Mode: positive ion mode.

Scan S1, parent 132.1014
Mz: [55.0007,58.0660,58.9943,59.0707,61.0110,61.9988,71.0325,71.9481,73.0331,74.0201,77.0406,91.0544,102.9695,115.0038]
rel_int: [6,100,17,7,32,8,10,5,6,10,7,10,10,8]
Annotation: Composition C6H14NO2+; not identified further. Retention time: 78 s.
Fragment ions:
- 58.0660 C3H8N+ loss of C3H6O2

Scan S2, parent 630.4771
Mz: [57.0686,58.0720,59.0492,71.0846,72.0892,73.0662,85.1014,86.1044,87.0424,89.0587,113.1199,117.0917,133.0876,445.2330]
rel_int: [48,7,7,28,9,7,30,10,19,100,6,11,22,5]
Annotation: Composition C31H68NO11+; not identified further. Retention time: 148 s.
Fragment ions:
- 57.0686 C4H9+
- 59.0492 C3H7O+
- 71.0846 C5H11+
- 85.1014 C6H13+
- 87.0424 C4H7O2+
- 89.0587 C4H9O2+
- 117.0917 C6H13O2+

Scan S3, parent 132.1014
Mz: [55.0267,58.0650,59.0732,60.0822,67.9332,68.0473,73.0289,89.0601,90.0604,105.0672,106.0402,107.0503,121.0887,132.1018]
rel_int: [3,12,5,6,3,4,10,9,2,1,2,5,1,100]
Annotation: Composition C6H14NO2+; not identified further. Retention time: 59 s.
Fragment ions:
- 58.0650 C3H8N+ loss of C3H6O2
- 60.0822 C3H10N+ loss of C3H4O2
- 73.0289 C3H5O2+ loss of C3H9N
- 89.0601 C4H9O2+ loss of C2H5N
- 132.1018 C6H14NO2+ precursor
Chance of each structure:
- 0.30 Beta-alanine betaine, C[N+](C)(C)CCC(=O)[O-] as [M+H]+
- 0.04 (2-hydroxy-3-oxopropyl)-trimethylazanium, C[N+](C)(C)CC(O)C=O as [M]+
- 0.66 other

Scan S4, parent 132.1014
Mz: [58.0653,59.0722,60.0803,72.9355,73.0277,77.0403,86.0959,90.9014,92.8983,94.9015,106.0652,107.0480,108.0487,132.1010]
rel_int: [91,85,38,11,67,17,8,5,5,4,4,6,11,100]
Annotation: Composition C6H14NO2+; not identified further. Retention time: 59 s.
Fragment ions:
- 58.0653 C3H8N+ loss of C3H6O2
- 60.0803 C3H10N+ loss of C3H4O2
- 73.0277 C3H5O2+ loss of C3H9N
- 86.0959 C5H12N+ loss of CH2O2
- 132.1010 C6H14NO2+ precursor
Chance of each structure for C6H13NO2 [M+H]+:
- 0.44 Beta-alanine betaine, C[N+](C)(C)CCC(=O)[O-]
- 0.56 other

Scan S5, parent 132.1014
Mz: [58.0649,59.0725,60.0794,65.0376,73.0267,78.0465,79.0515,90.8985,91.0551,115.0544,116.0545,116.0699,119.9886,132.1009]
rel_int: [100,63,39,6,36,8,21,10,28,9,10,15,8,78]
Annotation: Composition C6H14NO2+; not identified further. Class: Organonitrogen compounds. Retention time: 129 s.
Fragment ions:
- 58.0649 C3H8N+ loss of C3H6O2
- 60.0794 C3H10N+ loss of C3H4O2
- 65.0376 C5H5+ loss of CH9NO2
- 73.0267 C3H5O2+ loss of C3H9N
- 116.0699 C5H10NO2+ loss of CH4
- 132.1009 C6H14NO2+ precursor
Chance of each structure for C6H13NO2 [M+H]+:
- 0.43 Beta-alanine betaine, C[N+](C)(C)CCC(=O)[O-]
- 0.57 other

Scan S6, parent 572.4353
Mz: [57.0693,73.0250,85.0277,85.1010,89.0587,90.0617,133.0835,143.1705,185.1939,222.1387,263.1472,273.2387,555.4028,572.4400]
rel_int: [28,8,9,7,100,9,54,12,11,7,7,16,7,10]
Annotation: Likely formula C28H58O10 ([M+NH4]+, ion C28H62NO10+). Retention time: 142 s.
Fragment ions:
- 57.0693 C4H9+
- 85.0277 C4H5O2+
- 85.1010 C6H13+
- 89.0587 C4H9O2+
- 263.1472 C12H23O6+
- 273.2387 C16H33O3+
- 555.4028 C28H59O10+ loss of NH3
- 572.4400 C28H62NO10+ precursor
Chance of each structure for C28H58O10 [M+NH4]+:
- 0.53 CCCCCCCCCCOCCOCCOCCOCCOCCOCCOCCOCCOCCO
- 0.04 CC(C)CCCCCCCOCCOCCOCCOCCOCCOCCOCCOCCOCCO
- 0.43 other

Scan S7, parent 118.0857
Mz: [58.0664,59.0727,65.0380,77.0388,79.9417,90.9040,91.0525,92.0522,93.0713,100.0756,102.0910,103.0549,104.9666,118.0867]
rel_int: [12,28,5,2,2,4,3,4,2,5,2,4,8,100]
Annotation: Composition C5H12NO2+; not identified further. Retention time: 78 s.
Fragment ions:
- 58.0664 C3H8N+ loss of C2H4O2
- 65.0380 C5H5+ loss of 2 H2O + NH3
- 100.0756 C5H10NO+ loss of H2O
- 118.0867 C5H12NO2+ precursor

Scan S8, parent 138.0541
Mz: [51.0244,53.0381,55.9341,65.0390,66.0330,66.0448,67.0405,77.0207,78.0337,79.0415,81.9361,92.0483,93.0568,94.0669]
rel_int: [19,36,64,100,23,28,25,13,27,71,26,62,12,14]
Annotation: Composition C7H8NO2+; not identified further. Retention time: 49 s.
Fragment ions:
- 51.0244 C4H3+ loss of C3H5NO2
- 53.0381 C4H5+ loss of C3H3NO2
- 65.0390 C5H5+ loss of C2H3NO2
- 66.0330 C4H4N+ loss of C3H4O2
- 78.0337 C5H4N+ loss of C2H4O2
- 92.0483 C6H6N+ loss of CH2O2

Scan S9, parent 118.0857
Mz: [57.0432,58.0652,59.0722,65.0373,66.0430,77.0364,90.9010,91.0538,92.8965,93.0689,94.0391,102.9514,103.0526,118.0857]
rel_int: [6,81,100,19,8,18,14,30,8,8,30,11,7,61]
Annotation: Composition C5H12NO2+; not identified further. Class: Carboxylic acids and derivatives. Retention time: 91 s.
Fragment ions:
- 58.0652 C3H8N+ loss of C2H4O2
- 65.0373 C5H5+ loss of 2 H2O + NH3
- 118.0857 C5H12NO2+ precursor

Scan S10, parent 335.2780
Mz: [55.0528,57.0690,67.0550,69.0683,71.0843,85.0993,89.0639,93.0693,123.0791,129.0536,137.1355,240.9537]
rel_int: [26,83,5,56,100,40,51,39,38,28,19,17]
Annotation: Likely formula C18H38O5 ([M+H]+, ion C18H39O5+). Class: Organooxygen compounds. Retention time: 145 s.
Fragment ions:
- 55.0528 C4H7+
- 57.0690 C4H9+
- 67.0550 C5H7+
- 69.0683 C5H9+
- 71.0843 C5H11+
- 85.0993 C6H13+
- 93.0693 C7H9+
- 123.0791 C8H11O+
- 129.0536 C6H9O3+
Chance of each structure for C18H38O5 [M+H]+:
- 0.46 2-[2-[2-(2-decoxyethoxy)ethoxy]ethoxy]ethanol, CCCCCCCCCCOCCOCCOCCOCCO
- 0.06 2-[2-[2-[2-(3-methylnonoxy)ethoxy]ethoxy]ethoxy]ethanol, CCCCCCC(C)CCOCCOCCOCCOCCO
- 0.48 other

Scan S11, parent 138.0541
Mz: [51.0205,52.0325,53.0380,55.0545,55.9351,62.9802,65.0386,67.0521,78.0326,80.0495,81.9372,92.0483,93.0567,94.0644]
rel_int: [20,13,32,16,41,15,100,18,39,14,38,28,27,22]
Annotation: Composition C7H8NO2+; not identified further. Class: Pyridines and derivatives. Retention time: 51 s.
Fragment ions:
- 53.0380 C4H5+ loss of C3H3NO2
- 55.0545 C4H7+ loss of C3HNO2
- 65.0386 C5H5+ loss of C2H3NO2
- 78.0326 C5H4N+ loss of C2H4O2
- 80.0495 C5H6N+ loss of C2H2O2
- 92.0483 C6H6N+ loss of CH2O2
- 94.0644 C6H8N+ loss of CO2

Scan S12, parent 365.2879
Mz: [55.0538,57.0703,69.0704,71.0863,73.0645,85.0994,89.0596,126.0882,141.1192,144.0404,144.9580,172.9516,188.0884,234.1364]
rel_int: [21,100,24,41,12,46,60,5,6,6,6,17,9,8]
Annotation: Likely formula C19H40O6 ([M+H]+, ion C19H41O6+). Class: Organooxygen compounds. Retention time: 136 s.
Fragment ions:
- 55.0538 C4H7+
- 57.0703 C4H9+
- 69.0704 C5H9+
- 71.0863 C5H11+
- 73.0645 C4H9O+
- 85.0994 C6H13+
- 89.0596 C4H9O2+
Chance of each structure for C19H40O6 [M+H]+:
- 0.30 3,6,9,12,15-Pentaoxatetracosan-1-ol, CCCCCCCCCOCCOCCOCCOCCOCCO
- 0.70 other

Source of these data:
Sample origin: Antarctic bacteria
Mass spectrometer: Agilent QTOF
Preparation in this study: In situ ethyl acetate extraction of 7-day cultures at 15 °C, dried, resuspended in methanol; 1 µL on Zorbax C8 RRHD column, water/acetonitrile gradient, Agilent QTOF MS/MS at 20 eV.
Sample metadata: medium: ISP4; treatment: sodium nitroprusside (SNP)
Study: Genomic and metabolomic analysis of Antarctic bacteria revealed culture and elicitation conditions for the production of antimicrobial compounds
Tags: Metabolome, Antarctic, Bacteria
